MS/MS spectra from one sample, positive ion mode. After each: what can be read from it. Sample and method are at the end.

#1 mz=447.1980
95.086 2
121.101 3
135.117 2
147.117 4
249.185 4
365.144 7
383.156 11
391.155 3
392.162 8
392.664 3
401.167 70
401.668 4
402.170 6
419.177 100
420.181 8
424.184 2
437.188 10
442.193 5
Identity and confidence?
Unassigned. Eluted at 5.6 min.

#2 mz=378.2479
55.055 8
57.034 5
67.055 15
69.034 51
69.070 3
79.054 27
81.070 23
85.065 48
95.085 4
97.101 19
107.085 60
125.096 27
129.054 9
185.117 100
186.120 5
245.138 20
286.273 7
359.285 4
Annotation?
Likely formula C18H32O7 ([M+NH4]+, ion C18H36NO7+). Estimated probability 0.99. Eluted at 5.6 min.
Peak formulas, by exact mass: 245.138 C12H21O5+ (C6H15NO2 lost); 185.117 C10H17O3+ (C8H19NO4 lost); 129.054 C6H9O3+; 125.096 C8H13O+; 107.085 C8H11+; 97.101 C7H13+; 85.065 C5H9O+; 81.070 C6H9+; 79.054 C6H7+; 69.034 C4H5O+; 67.055 C5H7+; 57.034 C3H5O+; 55.055 C4H7+

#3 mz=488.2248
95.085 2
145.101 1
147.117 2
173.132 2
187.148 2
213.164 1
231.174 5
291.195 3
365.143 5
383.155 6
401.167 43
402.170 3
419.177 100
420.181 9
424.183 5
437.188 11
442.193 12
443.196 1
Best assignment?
No confident match or formula. Eluted at 5.5 min.

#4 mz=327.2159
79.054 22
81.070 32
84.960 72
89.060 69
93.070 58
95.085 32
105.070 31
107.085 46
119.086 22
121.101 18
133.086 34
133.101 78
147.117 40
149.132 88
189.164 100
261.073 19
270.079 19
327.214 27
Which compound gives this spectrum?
Likely formula C18H30O5 ([M+H]+, ion C18H31O5+). Estimated probability 0.99. Eluted at 5.6 min.
Peak formulas, by exact mass: 327.214 C18H31O5+ (precursor); 189.164 C14H21+ (C4H10O5 lost); 149.132 C11H17+ (C7H14O5 lost); 147.117 C11H15+ (C7H16O5 lost); 121.101 C9H13+; 119.086 C9H11+; 107.085 C8H11+; 105.070 C8H9+; 95.085 C7H11+; 93.070 C7H9+; 81.070 C6H9+; 79.054 C6H7+

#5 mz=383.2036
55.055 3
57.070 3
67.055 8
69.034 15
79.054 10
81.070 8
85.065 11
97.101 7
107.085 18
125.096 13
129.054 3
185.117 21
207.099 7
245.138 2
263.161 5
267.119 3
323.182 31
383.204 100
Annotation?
Likely formula C18H32O7 ([M+Na]+, ion C18H32NaO7+). Estimated probability 0.99. Eluted at 5.6 min.
Peak formulas, by exact mass: 383.204 C18H32NaO7+ (precursor); 323.182 C16H28NaO5+ (C2H4O2 lost); 267.119 C12H20NaO5+ (C6H12O2 lost); 263.161 C14H24NaO3+ (C4H8O4 lost); 245.138 C12H21O5+ (C6H11NaO2 lost); 207.099 C10H16NaO3+ (C8H16O4 lost); 185.117 C10H17O3+ (C8H15NaO4 lost); 129.054 C6H9O3+; 125.096 C8H13O+; 107.085 C8H11+; 97.101 C7H13+; 85.065 C5H9O+; 81.070 C6H9+; 79.054 C6H7+; 69.034 C4H5O+; 67.055 C5H7+; 57.070 C4H9+; 55.055 C4H7+

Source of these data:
Organism: Homo sapiens
Instrument: Q Exactive
Study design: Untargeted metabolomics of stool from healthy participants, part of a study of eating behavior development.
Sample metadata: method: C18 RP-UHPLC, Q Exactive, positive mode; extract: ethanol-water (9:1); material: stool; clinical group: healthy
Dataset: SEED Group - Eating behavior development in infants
